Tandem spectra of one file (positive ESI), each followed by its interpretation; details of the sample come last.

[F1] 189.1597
60.0816 22 C3H10N+ protonated trimethylamine
67.0550 3 C5H7+
72.0815 5
84.0814 100 C5H10N+
130.0864 32 C6H12NO2+
189.1599 10 C9H21N2O2+ (precursor)
Identity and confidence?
[M+H]+ of Nepsilon,nepsilon,nepsilon-trimethyllysine (C9H20N2O2); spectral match. C(CCC(N)C(=O)[O-])C[N+](C)(C)C. (Organic acids and derivatives / Carboxylic acids and derivatives). Energy setting: 27.5.

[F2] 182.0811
91.0548 40 C7H7+
95.0496 7 C6H7O+
119.0494 39 C8H7O+
123.0442 15 C7H7O2+
136.0757 100 C8H10NO+
147.0439 6 C9H7O2+
153.0547 4
165.0549 6 C9H9O3+
182.0809 5 C9H12NO3+ (precursor)
Which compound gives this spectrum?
Putatively Tyrosine (C9H11NO3, [M+H]+): NC(Cc1ccc(O)cc1)C(=O)O The spectrum does not separate it from 3-Hydroxyphenylalanine (NC(Cc1cccc(O)c1)C(=O)O). Class: Carboxylic acids and derivatives. Energy setting: 27.5.

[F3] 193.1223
55.0551 19 C4H7+
67.0550 34 C5H7+
79.0549 29 C6H7+
81.0341 100 C5H5O+
81.0705 25 C6H9+
83.0497 16 C5H7O+
83.0861 16 C6H11+
91.0547 28 C7H7+
93.0703 17 C7H9+
95.0496 42 C6H7O+
95.0860 20 C7H11+
105.0702 91 C8H9+
107.0858 17 C8H11+
109.1015 28 C8H13+
115.0545 18 C9H7+
119.0857 27 C9H11+
123.0806 18 C8H11O+
133.0648 63 C9H9O+
133.1012 23 C10H13+
135.1168 18 C10H15+
151.0389 17
161.0597 46
Identity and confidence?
The ion is C12H17O2+. Estimated probability 0.99. Energy setting: 27.5.

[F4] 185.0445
55.0187 4
67.0550 3
111.0445 3
139.0390 100 C7H7O3+
167.0340 6 C8H7O4+
Identity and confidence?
Likely formula C8H8O5 ([M+H]+, ion C8H9O5+). Estimated probability 0.99. Energy setting: 27.5.

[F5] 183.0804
95.0496 3
98.9846 5
105.0340 4
115.0545 13 C9H7+
128.0622 5
129.0701 16 C10H9+
145.0646 4
153.0699 39 C12H9+
154.0778 19 C12H10+•
155.0855 100 C12H11+
156.0886 3
165.0700 4 C13H9+
183.0805 71 C13H11O+ (precursor)
Which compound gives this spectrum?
The ion is C13H11O+. Estimated probability 1.00. Energy setting: 27.5.

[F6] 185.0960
105.0703 3
115.0545 6 C9H7+
128.0622 9
129.0700 30 C10H9+
141.0698 25 C11H9+
142.0777 100 C11H10+•
143.0834 3
157.1012 24 C12H13+
185.0960 53 C13H13O+ (precursor)
What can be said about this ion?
The ion is C13H13O+. Estimated probability 1.00. Energy setting: 27.5.

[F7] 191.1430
55.0551 5 C4H7+
69.0343 11 C4H5O+
69.0707 5 C5H9+
79.0550 7 C6H7+
83.0499 6 C5H7O+
91.0548 11 C7H7+
93.0703 6 C7H9+
105.0704 18 C8H9+
107.0860 22 C8H11+
119.0857 8 C9H11+
121.1012 10 C9H13+
131.0856 24 C10H11+
133.1013 42 C10H13+
135.0805 9 C9H11O+
145.1012 9 C11H13+
147.1169 5 C11H15+
149.0961 5 C10H13O+
149.1325 7 C11H17+
158.1090 8 C12H14+•
161.0962 6 C11H13O+
173.1327 22 C13H17+
191.1431 100 C13H19O+ (precursor)
What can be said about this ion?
The ion is C13H19O+. Estimated probability 1.00. Energy setting: 27.5.

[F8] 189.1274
69.0342 6 C4H5O+
91.0548 12 C7H7+
105.0703 22 C8H9+
117.0701 7 C9H9+
119.0857 25 C9H11+
129.0700 6 C10H9+
130.0777 6
131.0856 10 C10H11+
133.0647 5 C9H9O+
133.1011 12 C10H13+
141.0699 17 C11H9+
143.0856 10 C11H11+
145.1012 25 C11H13+
147.0803 8 C10H11O+
147.1169 21 C11H15+
155.0863 5 C12H11+
156.0935 88 C12H12+•
159.0807 9 C11H11O+
159.1169 18 C12H15+
171.1169 100 C13H15+
174.1038 18 C12H14O+•
189.1275 98 C13H17O+ (precursor)
Which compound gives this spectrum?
The ion is C13H17O+. Estimated probability 1.00. Energy setting: 27.5.

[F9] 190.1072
56.9655 5
59.0499 8 C3H7O+
60.0816 5 C3H10N+
68.0503 7 C4H6N+
69.0343 5 C4H5O+
70.0659 7 C4H8N+
84.0814 20 C5H10N+
85.0847 20
86.0607 51 C4H8NO+
87.0447 37 C4H7O2+
98.0605 11 C5H8NO+
98.9758 5
108.0812 10 C7H10N+
114.0552 7 C5H8NO2+
126.0916 58 C7H12NO+
130.0866 6 C6H12NO2+
131.0900 8
132.0654 9 C5H10NO3+
144.1020 100 C7H14NO2+
154.0863 22 C8H12NO2+
172.0968 47 C8H14NO3+
190.1074 65 C8H16NO4+ (precursor)
What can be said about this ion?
The ion is C8H16NO4+. Estimated probability 1.00. Energy setting: 27.5.

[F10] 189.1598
56.9657 9
60.0816 21 C3H10N+
67.0551 3
69.0343 3
70.0660 5 C4H8N+
72.0816 5 C4H10N+
84.0814 100 C5H10N+
98.9759 5
116.9862 6
130.0864 31 C6H12NO2+
134.9967 4
189.1598 9 C9H21N2O2+ (precursor)
What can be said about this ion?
The ion is C9H21N2O2+. Likely class: Carboxylic acids and derivatives. Estimated probability 1.00. Energy setting: 27.5.

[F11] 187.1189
55.0551 12 C4H7+
60.0564 6
70.0659 6 C4H8N+
72.0815 20 C4H10N+
74.0244 13 C2H4NO2+
84.0450 3
86.0243 34 C3H4NO2+
100.0761 10 C5H10NO+
118.0654 4
127.0867 20 C6H11N2O+
128.0707 100 C6H10NO2+
142.0975 4
145.0969 7 C6H13N2O2+
146.0601 6
170.0924 8 C7H12N3O2+
187.1191 42 C7H15N4O2+ (precursor)
Which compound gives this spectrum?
Likely formula C7H14N4O2 ([M+H]+, ion C7H15N4O2+). Estimated probability 0.96. Energy setting: 27.5.
Structure candidates for C7H14N4O2 [M+H]+, most likely first: N=C(N)NCCCCNC(=O)C=O (in silico) (0.14) | N=C(NC=O)NCCCCNC=O (in silico) (0.03) | something else (0.83)

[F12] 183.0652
53.0394 9 C4H5+
55.0187 4 C3H3O+
56.9656 5
65.0394 5 C5H5+
67.0550 9 C5H7+
91.0548 7
95.0496 100 C6H7O+
98.9846 8
105.0340 5
105.0450 5
119.0493 6
123.0442 60 C7H7O2+
125.0234 5 C6H5O3+
140.0467 27 C7H8O3+•
147.0440 13
155.0702 12 C8H11O3+
Annotation?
[M+H]+ of C9H10O4. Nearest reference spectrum Syringaldehyde, COc1cc(C=O)cc(OC)c1O; the fit is partial, so an isomer is as likely. Class: Phenols. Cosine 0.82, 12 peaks. Energy setting: 27.5.

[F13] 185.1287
56.0504 5 C3H6N+
58.0659 3 C3H8N+
70.0659 2
84.0815 13 C5H10N+
96.0813 69 C6H10N+
129.1024 5 C6H13N2O+
139.1230 52 C8H15N2+
185.1286 100 C9H17N2O2+ (precursor)
Which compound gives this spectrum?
The ion is C9H17N2O2+. Estimated probability 0.97. Energy setting: 27.5.

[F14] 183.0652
53.0394 9 C4H5+
55.0187 4 C3H3O+
56.9656 5
65.0394 5 C5H5+
67.0550 9 C5H7+
91.0548 7
95.0496 100 C6H7O+
98.9846 8
105.0340 5
105.0450 5
119.0493 6
123.0442 60 C7H7O2+
125.0234 5 C6H5O3+
140.0467 27 C7H8O3+•
147.0440 13
155.0702 12 C8H11O3+
What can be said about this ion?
Level 3: C9H10O4 | [M+H]+ | Syringaldehyde or isomer | COc1cc(C=O)cc(OC)c1O. Belongs to Phenols. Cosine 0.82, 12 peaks. Energy setting: 27.5.

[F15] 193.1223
79.0549 22 C6H7+
81.0705 21 C6H9+
83.0498 8 C5H7O+
91.0547 13 C7H7+
95.0496 7 C6H7O+
103.0546 18 C8H7+
105.0702 100 C8H9+
107.0859 8 C8H11+
109.0651 34 C7H9O+
115.0545 22 C9H7+
118.0416 12 C8H6O+•
119.0857 25 C9H11+
133.0286 9
133.0648 77 C9H9O+
135.0805 9 C9H11O+
137.0961 8 C9H13O+
147.1168 11 C11H15+
151.1117 13 C10H15O+
160.0883 10 C11H12O+•
161.0597 71
175.1117 29 C12H15O+
193.1223 32 C12H17O2+ (precursor)
Identity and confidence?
The ion is C12H17O2+. Estimated probability 0.99. Energy setting: 27.5.

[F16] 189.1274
69.0343 10 C4H5O+
81.0705 6 C6H9+
91.0549 13 C7H7+
105.0703 28 C8H9+
119.0858 53 C9H11+
131.0858 13 C10H11+
133.0650 6 C9H9O+
133.1012 21 C10H13+
135.0806 8 C9H11O+
143.0856 7 C11H11+
145.0648 6 C10H9O+
145.1015 6 C11H13+
147.0804 25 C10H11O+
147.1169 23 C11H15+
156.0935 25 C12H12+•
159.0806 26 C11H11O+
160.0885 10 C11H12O+•
161.0964 11 C11H13O+
161.1325 29 C12H17+
171.1167 24 C13H15+
174.1040 48 C12H14O+•
189.1274 100 C13H17O+ (precursor)
What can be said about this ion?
The ion is C13H17O+. Estimated probability 1.00. Energy setting: 27.5.

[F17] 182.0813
56.9656 7
91.0548 39 C7H7+
95.0497 17 C6H7O+
98.9758 4
108.0811 3
119.0494 41 C8H7O+
123.0443 46 C7H7O2+
136.0758 100 C8H10NO+
147.0440 13 C9H7O2+
165.0549 16 C9H9O3+
182.0814 9 C9H12NO3+ (precursor)
Annotation?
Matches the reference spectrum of Tyrosine. Formula C9H11NO3, ion [M+H]+, structure C(N)(Cc1ccc(O)cc1)C(=O)O. (Carboxylic acids and derivatives). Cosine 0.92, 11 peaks. Energy setting: 27.5.

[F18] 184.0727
60.0817 19 C3H10N+ protonated trimethylamine
71.0738 13
86.0971 100 C5H12N+
98.9847 22 H4O4P+
104.1074 5 C5H14NO+ choline
125.0000 81 C2H6O4P+
184.0734 73 C5H15NO4P+ (precursor)
Identity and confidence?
Phosphocholine, C5H15NO4P, [M]+, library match (level 2). SMILES [N+](C)(C)(C)CCOP(=O)(O)O A positional isomer or stereoisomer could give the same spectrum. Compound class: Organic nitrogen compounds > Organonitrogen compounds. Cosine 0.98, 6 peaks. Energy setting: 27.5.

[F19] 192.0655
91.0548 4 C7H7+
94.0657 19 C6H8N+
99.0082 10 C4H3O3+
104.0499 19 C7H6N+
118.0655 7 C8H8N+
120.0446 4
132.0445 16 C8H6NO+
146.0601 100 C9H8NO+
150.0551 15 C8H8NO2+
150.9688 5
174.0551 18 C10H8NO2+
192.0654 6 C10H10NO3+ (precursor)
Best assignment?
Likely formula C10H9NO3 ([M+H]+, ion C10H10NO3+). Estimated probability 0.87. Energy setting: 27.5.

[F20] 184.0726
60.0816 20 C3H10N+ protonated trimethylamine
71.0737 14
86.0971 100 C5H12N+
98.9847 21 H4O4P+
104.1075 5 C5H14NO+ choline
125.0000 87 C2H6O4P+
184.0734 77 C5H15NO4P+ (precursor)
Identity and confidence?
[M]+, C5H15NO4P, O(CC[N+](C)(C)C)P(=O)(O)O, Phosphocholine [level 2]. (Organic nitrogen compounds / Organonitrogen compounds). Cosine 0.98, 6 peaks. Energy setting: 27.5.

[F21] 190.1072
56.9655 5
59.0499 8 C3H7O+
60.0816 5 C3H10N+
68.0503 7 C4H6N+
69.0343 5 C4H5O+
70.0659 7 C4H8N+
84.0814 20 C5H10N+
85.0847 20
86.0607 51 C4H8NO+
87.0447 37 C4H7O2+
98.0605 11 C5H8NO+
98.9758 5
108.0812 10 C7H10N+
114.0552 7 C5H8NO2+
126.0916 58 C7H12NO+
130.0866 6 C6H12NO2+
131.0900 8
132.0654 9 C5H10NO3+
144.1020 100 C7H14NO2+
154.0863 22 C8H12NO2+
172.0968 47 C8H14NO3+
190.1074 65 C8H16NO4+ (precursor)
What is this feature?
The ion is C8H16NO4+. Estimated probability 1.00. Energy setting: 27.5.

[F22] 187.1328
55.0551 25 C4H7+
67.0551 77 C5H7+
71.0499 84 C4H7O+
79.0550 39 C6H7+
81.0705 99 C6H9+
84.0450 36
85.0654 95 C5H9O+
91.0547 96 C7H7+
93.0704 100 C7H9+
105.0702 75 C8H9+
107.0859 50 C8H11+
109.1015 60 C8H13+
119.0857 22 C9H11+
129.0697 29
131.0855 72
133.1012 84 C10H13+
144.0569 55
145.1011 65
151.1119 42 C10H15O+
159.0806 52
159.1167 28
172.0520 24
Best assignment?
Likely formula C10H18O3 ([M+H]+, ion C10H19O3+). Estimated probability 1.00. Energy setting: 27.5.
Structure candidates for C10H18O3 [M+H]+, most likely first: Epomediol, CC1(C)OC2(C)C(O)CC1CC2O (0.15) | something else (0.85)

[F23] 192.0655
91.0548 4 C7H7+
94.0657 20 C6H8N+
99.0082 10 C4H3O3+
104.0499 18 C7H6N+
118.0655 7 C8H8N+
120.0448 3
132.0445 16 C8H6NO+
146.0601 100 C9H8NO+
150.0551 16 C8H8NO2+
150.9689 6
174.0551 18 C10H8NO2+
192.0656 7 C10H10NO3+ (precursor)
What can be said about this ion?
Likely formula C10H9NO3 ([M+H]+, ion C10H10NO3+). Estimated probability 0.87. Energy setting: 27.5.

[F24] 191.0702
79.0550 7 C6H7+
84.0814 15
91.0548 15 C7H7+
95.0497 8 C6H7O+
100.0762 16
102.0468 8
103.0546 100 C8H7+
105.0339 13 C7H5O+
105.0703 15 C8H9+
107.0495 8 C7H7O+
118.0415 31 C8H6O+•
119.0496 10 C8H7O+
130.0414 11 C9H6O+•
131.0493 54 C9H7O+
133.0284 22 C8H5O2+
133.0650 8 C9H9O+
135.0807 7 C9H11O+
146.0361 7
148.0518 56 C9H8O2+•
163.0754 75 C10H11O2+
176.0465 10 C10H8O3+•
191.0701 35 C11H11O3+ (precursor)
Best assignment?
The ion is best explained as C11H11O3+. Energy setting: 27.5.

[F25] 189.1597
60.0816 21 C3H10N+ protonated trimethylamine
84.0814 100 C5H10N+
130.0864 31 C6H12NO2+
189.1597 9 C9H21N2O2+ (precursor)
What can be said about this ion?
[M+H]+ of Nepsilon,nepsilon,nepsilon-trimethyllysine (C9H20N2O2); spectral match. C[N+](C)(C)CCCCC(N)C(=O)[O-]. (Organic acids and derivatives / Carboxylic acids and derivatives). Energy setting: 27.5.

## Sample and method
Study organism: Albizia julibrissin
MS platform: Q Exactive
Study: Reference metabolome of Albizia julibrissin, several tissues, redundant spectra removed
